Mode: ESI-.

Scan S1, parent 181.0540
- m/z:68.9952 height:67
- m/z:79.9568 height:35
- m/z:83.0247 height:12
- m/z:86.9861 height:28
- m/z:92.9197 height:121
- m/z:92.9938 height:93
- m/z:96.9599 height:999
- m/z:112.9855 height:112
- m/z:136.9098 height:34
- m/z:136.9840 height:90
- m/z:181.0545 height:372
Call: Composition C6H13O4S-; not identified further. Likely class: Organic sulfuric acids and derivatives. Retention 550 s. Collision energy 40.
Peaks: 96.9599: HO4S- (C6H12 lost); 181.0545: precursor

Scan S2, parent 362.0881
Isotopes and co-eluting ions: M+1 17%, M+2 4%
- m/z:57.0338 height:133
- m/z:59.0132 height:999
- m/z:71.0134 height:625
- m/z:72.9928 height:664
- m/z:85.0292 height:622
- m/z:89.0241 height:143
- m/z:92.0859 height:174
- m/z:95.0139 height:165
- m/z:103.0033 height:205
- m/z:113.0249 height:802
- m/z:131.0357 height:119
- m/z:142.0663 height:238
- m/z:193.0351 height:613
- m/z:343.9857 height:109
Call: Likely formula C17H17NO8 ([M-H]-, ion C17H16NO8-). Retention 552 s. Collision energy 40.
Peaks: 57.0338: C3H5O-; 59.0132: C2H3O2-; 71.0134: C3H3O2-; 72.9928: C2HO3-; 85.0292: C4H5O2-; 89.0241: C3H5O3-; 95.0139: C5H3O2-; 103.0033: C3H3O4-; 113.0249: C5H5O3-; 131.0357: C5H7O4-; 142.0663: C10H8N-; 193.0351: C6H9O7-

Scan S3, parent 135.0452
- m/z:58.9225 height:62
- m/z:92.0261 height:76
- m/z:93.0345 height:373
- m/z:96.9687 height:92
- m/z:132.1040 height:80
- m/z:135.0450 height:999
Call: Likely formula C8H8O2 ([M-H]-, ion C8H7O2-). Retention 534 s. Collision energy 40.
Peaks: 92.0261: C6H4O-•; 93.0345: C6H5O- (C2H2O lost); 135.0450: precursor
Chance of each structure for C8H8O2 [M-H]-: 0.36 4-Hydroxyacetophenone, CC(=O)c1ccc(O)cc1; 0.14 Oxonol, OC1=CC=CC=CC=CO1; 0.09 3-Hydroxyacetophenone, CC(=O)c1cccc(O)c1; 0.41 other

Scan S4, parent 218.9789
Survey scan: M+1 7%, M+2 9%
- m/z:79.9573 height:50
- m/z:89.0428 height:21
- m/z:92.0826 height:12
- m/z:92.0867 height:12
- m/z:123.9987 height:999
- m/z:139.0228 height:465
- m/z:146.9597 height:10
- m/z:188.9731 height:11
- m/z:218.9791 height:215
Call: Tentative composition C7H7O4S2-. Retention 556 s. Collision energy 40.
Peaks: 123.9987: C6H4OS-•; 139.0228: C7H7OS- (SO3 lost); 218.9791: precursor

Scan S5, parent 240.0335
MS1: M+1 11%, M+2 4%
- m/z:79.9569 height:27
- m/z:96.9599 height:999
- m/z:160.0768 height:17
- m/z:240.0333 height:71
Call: Likely formula C10H11NO4S ([M-H]-, ion C10H10NO4S-). Likely class: Indoles and derivatives. Retention 552 s. Collision energy 40.
Peaks: 96.9599: HO4S-; 240.0333: precursor
Chance of each structure for C10H11NO4S [M-H]-: 0.11 O=S(=O)(O)OCCc1c[nH]c2ccccc12 (in silico); 0.05 O=S(=O)(O)OCCc1cc2ccccc2[nH]1 (in silico); 0.84 other

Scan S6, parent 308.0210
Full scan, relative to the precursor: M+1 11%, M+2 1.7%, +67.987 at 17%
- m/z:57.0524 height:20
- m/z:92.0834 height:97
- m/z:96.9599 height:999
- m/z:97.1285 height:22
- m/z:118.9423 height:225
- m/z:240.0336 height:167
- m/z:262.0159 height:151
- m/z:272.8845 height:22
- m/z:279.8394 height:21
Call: Composition C11H11NNaO6S-; not identified further. Likely class: Indoles and derivatives. Another ion of the same compound would help confirm this. Retention 554 s. Collision energy 40.
Peaks: 96.9599: HO4S-; 240.0336: C10H10NO4S- (CHNaO2 lost); 262.0159: C10H9NNaO4S- (CH2O2 lost)

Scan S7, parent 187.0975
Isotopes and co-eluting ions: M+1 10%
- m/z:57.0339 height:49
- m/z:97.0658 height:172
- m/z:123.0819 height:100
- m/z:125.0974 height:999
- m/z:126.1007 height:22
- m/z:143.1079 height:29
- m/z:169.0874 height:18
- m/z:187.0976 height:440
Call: Putatively Azelaic acid (C9H16O4, [M-H]-): O=C(O)CCCCCCCC(=O)O. Retention 552 s. Collision energy 40.
Peaks: 57.0339: C3H5O-; 97.0658: C6H9O- (C3H6O3 lost); 123.0819: C8H11O- (CH2O2 + H2O lost); 125.0974: C8H13O- (CH2O3 lost); 143.1079: C8H15O2- (CO2 lost); 169.0874: C9H13O3- (H2O lost); 187.0976: precursor

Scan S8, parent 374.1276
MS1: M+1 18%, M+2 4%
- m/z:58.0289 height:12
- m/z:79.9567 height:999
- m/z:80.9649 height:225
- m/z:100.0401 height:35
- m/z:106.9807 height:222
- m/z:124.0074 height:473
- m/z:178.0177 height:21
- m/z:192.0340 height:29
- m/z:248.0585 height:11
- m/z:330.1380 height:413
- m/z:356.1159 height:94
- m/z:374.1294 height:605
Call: Likely formula C16H25NO7S ([M-H]-, ion C16H24NO7S-). Retention 533 s. Collision energy 40.
Peaks: 80.9649: HO3S-; 106.9807: C2H3O3S-; 124.0074: C2H6NO3S-; 330.1380: C15H24NO5S- (CO2 lost); 374.1294: precursor

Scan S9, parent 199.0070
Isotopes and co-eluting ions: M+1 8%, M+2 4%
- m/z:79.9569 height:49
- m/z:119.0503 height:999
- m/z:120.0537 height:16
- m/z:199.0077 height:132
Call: Likely formula C8H8O4S ([M-H]-, ion C8H7O4S-). Likely class: Organic sulfuric acids and derivatives. Retention 560 s. Collision energy 40.
Peaks: 119.0503: C8H7O- (SO3 lost); 199.0077: precursor
Chance of each structure for C8H8O4S [M-H]-: 0.19 (3-ethenylphenyl)oxidanesulfonic acid, C=Cc1cccc(OS(=O)(=O)O)c1; 0.09 4-vinylphenol sulfate, C=Cc1ccc(OS(=O)(=O)O)cc1; 0.04 2-phenylethenyl hydrogen sulfate, O=S(=O)(O)OC=Cc1ccccc1; 0.68 other

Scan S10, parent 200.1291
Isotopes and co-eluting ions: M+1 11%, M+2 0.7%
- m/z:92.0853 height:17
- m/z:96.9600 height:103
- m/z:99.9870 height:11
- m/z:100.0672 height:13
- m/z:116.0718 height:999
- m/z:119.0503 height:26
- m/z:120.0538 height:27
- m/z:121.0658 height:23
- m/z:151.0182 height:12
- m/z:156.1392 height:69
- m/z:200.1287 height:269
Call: Likely formula C10H19NO3 ([M-H]-, ion C10H18NO3-). Retention 553 s. Collision energy 40.
Peaks: 116.0718: C5H10NO2- (C5H8O lost); 156.1392: C9H18NO- (CO2 lost); 200.1287: precursor
Chance of each structure for C10H19NO3 [M-H]-: 0.20 CC(C)CC(=O)NC(C(=O)O)C(C)C; 0.08 Val-C5:0, CCCCC(=O)NC(C(=O)O)C(C)C; 0.72 other

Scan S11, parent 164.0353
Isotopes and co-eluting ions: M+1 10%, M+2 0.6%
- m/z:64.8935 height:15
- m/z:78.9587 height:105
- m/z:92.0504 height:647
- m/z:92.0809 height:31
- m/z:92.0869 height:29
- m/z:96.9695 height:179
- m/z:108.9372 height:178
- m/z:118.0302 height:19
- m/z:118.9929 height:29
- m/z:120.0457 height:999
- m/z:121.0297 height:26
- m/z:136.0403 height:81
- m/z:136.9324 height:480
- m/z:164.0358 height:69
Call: Likely formula C8H7NO3 ([M-H]-, ion C8H6NO3-). Retention 551 s. Collision energy 40.
Peaks: 92.0504: C6H6N- (C2O3 lost); 120.0457: C7H6NO- (CO2 lost); 136.0403: C7H6NO2- (CO lost); 164.0358: precursor
Chance of each structure for C8H7NO3 [M-H]-: 0.17 Formylanthranilic acid, O=CNc1ccccc1C(=O)O; 0.83 other

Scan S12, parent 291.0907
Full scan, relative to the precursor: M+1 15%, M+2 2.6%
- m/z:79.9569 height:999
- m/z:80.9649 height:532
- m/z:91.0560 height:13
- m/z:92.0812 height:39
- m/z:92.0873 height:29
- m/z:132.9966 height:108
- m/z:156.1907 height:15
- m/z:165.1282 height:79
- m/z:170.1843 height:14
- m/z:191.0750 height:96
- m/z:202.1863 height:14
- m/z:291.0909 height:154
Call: Likely formula C12H20O6S ([M-H]-, ion C12H19O6S-). Retention 536 s. Collision energy 40.
Peaks: 80.9649: HO3S-; 132.9966: C4H5O3S-; 165.1282: C11H17O-; 191.0750: C8H15O3S-; 291.0909: precursor

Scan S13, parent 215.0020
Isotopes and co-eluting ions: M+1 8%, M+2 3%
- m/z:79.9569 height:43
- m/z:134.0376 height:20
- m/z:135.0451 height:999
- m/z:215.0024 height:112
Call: Likely formula C8H8O5S ([M-H]-, ion C8H7O5S-). Likely class: Organic sulfuric acids and derivatives. Retention 556 s. Collision energy 40.
Peaks: 135.0451: C8H7O2- (SO3 lost); 215.0024: precursor
Chance of each structure for C8H8O5S [M-H]-: 0.21 (5-ethenyl-2-hydroxyphenyl)oxidanesulfonic acid, C=Cc1ccc(O)c(OS(=O)(=O)O)c1; 0.04 (4-ethenyl-2-hydroxyphenyl) hydrogen sulfate, C=Cc1ccc(OS(=O)(=O)O)c(O)c1 (in silico); 0.75 other

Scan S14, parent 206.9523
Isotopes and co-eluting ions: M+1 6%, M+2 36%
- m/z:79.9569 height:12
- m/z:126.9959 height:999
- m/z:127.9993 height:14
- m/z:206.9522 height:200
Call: Likely formula C6H5ClO4S ([M-H]-, ion C6H4ClO4S-). Retention 558 s. Collision energy 40.
Peaks: 126.9959: C6H4ClO- (SO3 lost); 206.9522: precursor

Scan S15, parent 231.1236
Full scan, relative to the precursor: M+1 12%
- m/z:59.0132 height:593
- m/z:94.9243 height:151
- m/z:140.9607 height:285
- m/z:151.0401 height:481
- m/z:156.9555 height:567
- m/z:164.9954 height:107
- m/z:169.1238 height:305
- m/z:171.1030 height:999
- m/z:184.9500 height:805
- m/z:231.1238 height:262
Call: Composition C11H19O5-; not identified further. Retention 541 s. Collision energy 40.
Peaks: 59.0132: C2H3O2-; 151.0401: C8H7O3- (C3H12O2 lost); 169.1238: C10H17O2- (CH2O3 lost); 171.1030: C9H15O3- (C2H4O2 lost); 231.1238: precursor

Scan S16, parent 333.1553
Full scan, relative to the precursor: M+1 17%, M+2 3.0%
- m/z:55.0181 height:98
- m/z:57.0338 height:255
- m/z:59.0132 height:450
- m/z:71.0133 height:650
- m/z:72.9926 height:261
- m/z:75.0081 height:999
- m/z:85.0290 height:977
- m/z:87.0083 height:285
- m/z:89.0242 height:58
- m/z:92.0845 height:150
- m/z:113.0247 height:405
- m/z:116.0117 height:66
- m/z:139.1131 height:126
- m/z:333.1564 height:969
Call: Likely formula C15H26O8 ([M-H]-, ion C15H25O8-). Retention 550 s. Collision energy 40.
Peaks: 55.0181: C3H3O-; 57.0338: C3H5O-; 59.0132: C2H3O2-; 71.0133: C3H3O2-; 72.9926: C2HO3-; 75.0081: C2H3O3-; 85.0290: C4H5O2-; 87.0083: C3H3O3-; 89.0242: C3H5O3-; 113.0247: C5H5O3-; 139.1131: C9H15O-; 333.1564: precursor

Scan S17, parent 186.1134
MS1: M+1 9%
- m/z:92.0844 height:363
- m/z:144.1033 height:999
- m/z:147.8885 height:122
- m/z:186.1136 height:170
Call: Likely formula C9H17NO3 ([M-H]-, ion C9H16NO3-). Likely class: Carboxylic acids and derivatives. Retention 548 s. Collision energy 40.
Peaks: 144.1033: C7H14NO2- (C2H2O lost); 186.1136: precursor
Chance of each structure for C9H17NO3 [M-H]-: 0.23 2-acetamidoheptanoic acid, CCCCCC(NC(C)=O)C(=O)O; 0.04 2-acetamido-5-methylhexanoic acid, CC(=O)NC(CCC(C)C)C(=O)O; 0.73 other

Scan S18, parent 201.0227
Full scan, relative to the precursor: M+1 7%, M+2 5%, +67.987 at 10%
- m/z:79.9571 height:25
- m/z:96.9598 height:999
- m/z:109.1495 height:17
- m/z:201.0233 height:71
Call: Composition C8H9O4S-; not identified further. Retention 536 s. Collision energy 40.
Peaks: 96.9598: HO4S-; 201.0233: precursor

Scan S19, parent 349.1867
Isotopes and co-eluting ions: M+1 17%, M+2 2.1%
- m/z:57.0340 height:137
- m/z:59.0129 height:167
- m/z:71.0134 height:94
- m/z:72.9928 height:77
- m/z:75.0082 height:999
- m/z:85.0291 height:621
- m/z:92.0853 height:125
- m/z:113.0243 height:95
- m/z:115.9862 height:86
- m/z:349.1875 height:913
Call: Likely formula C16H30O8 ([M-H]-, ion C16H29O8-). Retention 549 s. Collision energy 40.
Peaks: 57.0340: C3H5O-; 59.0129: C2H3O2-; 71.0134: C3H3O2-; 72.9928: C2HO3-; 75.0082: C2H3O3-; 85.0291: C4H5O2-; 113.0243: C5H5O3-; 349.1875: precursor

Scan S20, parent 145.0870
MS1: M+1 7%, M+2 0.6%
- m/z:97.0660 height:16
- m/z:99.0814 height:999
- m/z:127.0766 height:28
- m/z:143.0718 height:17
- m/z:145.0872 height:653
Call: Composition C7H13O3-; not identified further. Retention 558 s. Collision energy 40.
Peaks: 99.0814: C6H11O- (CH2O2 lost); 145.0872: precursor

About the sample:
Species: Canis lupus familiaris
Instrument: Thermo Q Exactive Orbitrap
Sample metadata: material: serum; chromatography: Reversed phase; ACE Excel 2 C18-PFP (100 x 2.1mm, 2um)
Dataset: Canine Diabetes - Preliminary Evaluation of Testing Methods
